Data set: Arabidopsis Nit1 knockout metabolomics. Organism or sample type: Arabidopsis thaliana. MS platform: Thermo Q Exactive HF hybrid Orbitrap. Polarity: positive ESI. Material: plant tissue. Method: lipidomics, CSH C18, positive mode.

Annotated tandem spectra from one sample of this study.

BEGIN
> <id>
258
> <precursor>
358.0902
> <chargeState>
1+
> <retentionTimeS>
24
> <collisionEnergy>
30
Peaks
358.0903 [100] [C16H17NNaO7+ precursor]
196.0373 [97] [C10H7NNaO2+]
207.0655 [58] [C11H11O4+]
175.0393 [20] [C10H7O3+]
273.9740 [15]
147.0443 [4] [C9H7O2+]
271.9754 [4]
END
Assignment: Ion formula C16H17NNaO7+; adduct and structure open. This ion alone may not settle the call. Confidence 0.98.

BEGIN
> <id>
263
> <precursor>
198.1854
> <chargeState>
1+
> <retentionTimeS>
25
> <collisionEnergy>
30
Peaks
198.1856 [100] [C12H24NO+ precursor]
100.0759 [2] [C5H10NO+]
114.0915 [1] [C6H12NO+]
83.0858 [1] [C6H11+]
85.0280 [1]
END
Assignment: Ion formula C12H24NO+; adduct and structure open. Confidence 0.98.

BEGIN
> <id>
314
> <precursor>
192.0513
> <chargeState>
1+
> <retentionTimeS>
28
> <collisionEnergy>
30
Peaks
128.0530 [100] [C6H10NS+]
192.0512 [24] [C7H14NOS2+ precursor]
133.0683 [22] [C6H13OS+]
84.0810 [2]
71.9903 [2]
END
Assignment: Ion formula C7H14NOS2+; adduct and structure open. Class: Sulfoxides. Confidence 1.00.

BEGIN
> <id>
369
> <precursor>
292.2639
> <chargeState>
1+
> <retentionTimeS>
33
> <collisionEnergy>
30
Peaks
219.1747 [100] [C15H23O+]
74.0966 [6] [C4H12N+]
292.2635 [3] [C19H34NO+ precursor]
END
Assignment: Ion formula C19H34NO+; adduct and structure open. Confidence 1.00.

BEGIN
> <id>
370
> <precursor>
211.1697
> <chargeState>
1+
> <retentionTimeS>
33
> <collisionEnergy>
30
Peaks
95.0857 [100] [C7H11+]
175.1485 [69] [C13H19+]
109.1014 [55] [C8H13+]
81.0701 [49] [C6H9+]
83.0857 [40] [C6H11+]
133.1014 [31] [C10H13+]
193.1592 [31] [C13H21O+]
119.0858 [30]
97.1014 [28] [C7H13+]
93.0700 [20] [C7H9+]
END
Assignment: Ion formula C13H23O2+; adduct and structure open. Confidence 1.00.

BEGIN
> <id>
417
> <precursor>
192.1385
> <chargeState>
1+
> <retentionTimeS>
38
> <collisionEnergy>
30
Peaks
192.1386 [100] [C12H18NO+ precursor]
119.0494 [39] [C8H7O+]
128.0529 [9]
100.0756 [2] [C5H10NO+]
133.0676 [1]
99.0905 [1]
END
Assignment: Ion formula C12H18NO+; adduct and structure open. Class: Benzene and substituted derivatives. Confidence 1.00.

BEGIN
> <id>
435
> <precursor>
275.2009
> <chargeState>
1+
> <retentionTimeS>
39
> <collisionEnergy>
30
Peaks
173.1328 [100] [C13H17+]
275.2008 [58] [C18H27O2+ precursor]
135.0806 [46] [C9H11O+]
157.1014 [37] [C12H13+]
257.1905 [35] [C18H25O+]
121.1013 [35] [C9H13+]
159.1173 [34] [C12H15+]
199.1486 [31] [C15H19+]
145.1011 [27] [C11H13+]
119.0856 [27] [C9H11+]
END
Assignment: Ion formula C18H27O2+; adduct and structure open. Class: Prenol lipids. Confidence 1.00.

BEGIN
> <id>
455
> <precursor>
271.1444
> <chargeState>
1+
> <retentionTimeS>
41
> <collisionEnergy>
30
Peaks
271.1440 [100] [C16H19N2O2+ precursor]
226.1230 [33] [C15H16NO+]
243.1496 [28] [C15H19N2O+]
228.1263 [18] [C14H16N2O+•]
256.1210 [17] [C15H16N2O2+•]
109.0650 [10] [C7H9O+]
213.1275 [9] [C15H17O+]
240.2333 [8]
195.1169 [7] [C15H15+]
135.0807 [7] [C9H11O+]
END
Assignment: Likely formula C16H18N2O2 ([M+H]+, ion C16H19N2O2+). Confidence 0.94.

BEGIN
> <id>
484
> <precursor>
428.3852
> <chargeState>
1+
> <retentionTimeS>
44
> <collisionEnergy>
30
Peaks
88.1123 [100] [C5H14N+]
341.2799 [11] [C19H37N2O3+]
216.1960 [5] [C12H26NO2+]
100.1122 [2]
340.2185 [2]
END
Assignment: Formula only (level 4): C24H49N3O3, [M+H]+.

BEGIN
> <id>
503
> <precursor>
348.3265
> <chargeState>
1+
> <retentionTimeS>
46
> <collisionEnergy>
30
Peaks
219.1747 [100] [C15H23O+]
130.1593 [8] [C8H20N+]
348.3264 [5] [C23H42NO+ precursor]
END
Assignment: Ion formula C23H42NO+; adduct and structure open. Class: Benzene and substituted derivatives. Confidence 0.99.

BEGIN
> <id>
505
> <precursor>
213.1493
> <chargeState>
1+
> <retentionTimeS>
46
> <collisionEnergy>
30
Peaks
181.1225 [100] [C11H17O2+]
111.0442 [93] [C6H7O2+]
163.1116 [36] [C11H15O+]
135.1169 [25] [C10H15+]
141.0006 [21]
125.0599 [20] [C7H9O2+]
145.1011 [16] [C11H13+]
107.0857 [14] [C8H11+]
158.0272 [13]
95.0855 [13] [C7H11+]
END
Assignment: Likely formula C12H20O3 ([M+H]+, ion C12H21O3+). Confidence 0.96.
Chance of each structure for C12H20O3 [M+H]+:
- 6% 3-hexylidene-4-methoxy-5-methyloxolan-2-one, CCCCCC=C1C(=O)OC(C)C1OC
- 4% 3-hexan-2-yl-4-(methoxymethyl)-2H-furan-5-one, CCCCC(C)C1=C(COC)C(=O)OC1
- 4% 5-methoxy-3,4-dimethyl-5-pentylfuran-2-one, CCCCCC1(OC)OC(=O)C(C)=C1C
- 86% something else

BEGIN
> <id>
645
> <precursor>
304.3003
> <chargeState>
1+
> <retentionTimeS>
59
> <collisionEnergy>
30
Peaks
304.3001 [100] [C21H38N+ precursor]
91.0544 [29] [C7H7+]
212.2375 [18] [C14H30N+]
212.2603 [1]
219.2558 [1]
76.0720 [1]
END
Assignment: [M]+ of C21H38N: Benzododecinium, CCCCCCCCCCCC[N+](C)(C)Cc1ccccc1, or an isomer much like it. Class: Benzene and substituted derivatives. Confidence 0.97.
Chance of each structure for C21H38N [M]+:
- 97% Benzododecinium, CCCCCCCCCCCC[N+](C)(C)Cc1ccccc1
- 3% something else

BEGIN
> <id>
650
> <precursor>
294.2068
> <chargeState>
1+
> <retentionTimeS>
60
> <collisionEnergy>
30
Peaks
221.1175 [100] [C13H17O3+]
203.1067 [35]
161.0963 [29] [C11H13O+]
165.0549 [12] [C9H9O3+]
89.0598 [11]
151.0967 [8]
175.1121 [6] [C12H15O+]
179.1070 [6] [C11H15O2+]
277.1794 [5] [C17H25O3+]
277.2372 [2]
END
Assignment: Ion formula C17H28NO3+; adduct and structure open. Confidence 1.00.

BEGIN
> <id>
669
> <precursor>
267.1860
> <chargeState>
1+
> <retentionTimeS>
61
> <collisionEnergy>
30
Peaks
267.1858 [100] [C18H23N2+ precursor]
183.0920 [50] [C12H11N2+]
98.9843 [30]
166.0654 [14] [C12H8N+]
155.0469 [3]
167.0736 [2]
182.0844 [2]
85.1011 [1]
END
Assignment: Likely formula C18H22N2 ([M+H]+, ion C18H23N2+). Confidence 0.91.
Chance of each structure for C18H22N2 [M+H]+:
- 30% CC(C)CC(C)N=C1C=CC(=Nc2ccccc2)C=C1
- 19% N-(4-methylpentan-2-yl)-9H-carbazol-3-amine, CC(C)CC(C)Nc1ccc2[nH]c3ccccc3c2c1
- 7% CC(C)CC(C)N=C1C=CC(=N)C(c2ccccc2)=C1
- 4% CCC(C)C(C)N=C1C=CC(=Nc2ccccc2)C=C1
- 40% something else

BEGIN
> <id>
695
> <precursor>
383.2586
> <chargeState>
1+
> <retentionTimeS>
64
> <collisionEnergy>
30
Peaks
383.2589 [100] [C25H35O3+ precursor]
221.1540 [90] [C14H21O2+]
165.0916 [44] [C10H13O2+]
151.0757 [41] [C9H11O2+]
93.0703 [36] [C7H9+]
157.1012 [35] [C12H13+]
145.1014 [32] [C11H13+]
203.1433 [32] [C14H19O+]
121.1014 [31] [C9H13+]
107.0857 [29] [C8H11+]
END
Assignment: Ion formula C25H35O3+; adduct and structure open. Confidence 1.00.

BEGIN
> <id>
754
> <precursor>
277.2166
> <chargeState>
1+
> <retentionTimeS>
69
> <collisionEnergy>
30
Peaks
277.2166 [100] [C18H29O2+ precursor]
135.1169 [39] [C10H15+]
121.1014 [36] [C9H13+]
93.0700 [35] [C7H9+]
107.0856 [29] [C8H11+]
79.0543 [22] [C6H7+]
149.1329 [19] [C11H17+]
81.0701 [17] [C6H9+]
95.0854 [15] [C7H11+]
133.1013 [11] [C10H13+]
END
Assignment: Ion formula C18H29O2+; adduct and structure open. Confidence 1.00.

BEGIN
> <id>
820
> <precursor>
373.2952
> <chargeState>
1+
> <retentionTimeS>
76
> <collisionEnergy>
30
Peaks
355.2846 [100] [C21H39O4+]
299.2581 [60] [C18H35O3+]
97.1014 [39] [C7H13+]
83.0856 [34] [C6H11+]
113.0963 [32] [C7H13O+]
95.0856 [29] [C7H11+]
85.1014 [28] [C6H13+]
81.0701 [20] [C6H9+]
111.1170 [17] [C8H15+]
109.1015 [15] [C8H13+]
END
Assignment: Ion formula C21H41O5+; adduct and structure open. Confidence 1.00.

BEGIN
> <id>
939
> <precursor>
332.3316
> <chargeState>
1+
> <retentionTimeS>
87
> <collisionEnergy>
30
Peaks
332.3315 [100] [C23H42N+ precursor]
91.0544 [30] [C7H7+]
240.2689 [20] [C16H34N+]
216.8151 [1]
83.0790 [1]
240.2966 [1]
END
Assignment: Ion formula C23H42N+; adduct and structure open. Confidence 1.00.

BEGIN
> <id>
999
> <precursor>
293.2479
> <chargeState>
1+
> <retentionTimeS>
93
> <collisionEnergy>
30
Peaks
257.2267 [100] [C19H29+]
275.2374 [53] [C19H31O+]
95.0858 [26] [C7H11+]
201.1643 [17]
293.2476 [15] [C19H33O2+ precursor]
81.0700 [15] [C6H9+]
231.2111 [14] [C17H27+]
109.1013 [13] [C8H13+]
135.1172 [11] [C10H15+]
149.1328 [10] [C11H17+]
END
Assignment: Likely formula C19H32O2 ([M+H]+, ion C19H33O2+). Confidence 0.86.

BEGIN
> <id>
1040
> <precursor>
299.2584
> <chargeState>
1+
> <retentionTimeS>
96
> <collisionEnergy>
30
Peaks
95.0858 [100] [C7H11+]
97.1011 [97] [C7H13+]
83.0855 [81] [C6H11+]
299.2588 [72] [C18H35O3+ precursor]
81.0699 [51] [C6H9+]
109.1012 [50] [C8H13+]
111.1168 [30] [C8H15+]
99.0804 [28] [C6H11O+]
281.2474 [23] [C18H33O2+]
71.0856 [20] [C5H11+]
END
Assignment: Ion formula C18H35O3+; adduct and structure open. Confidence 1.00.
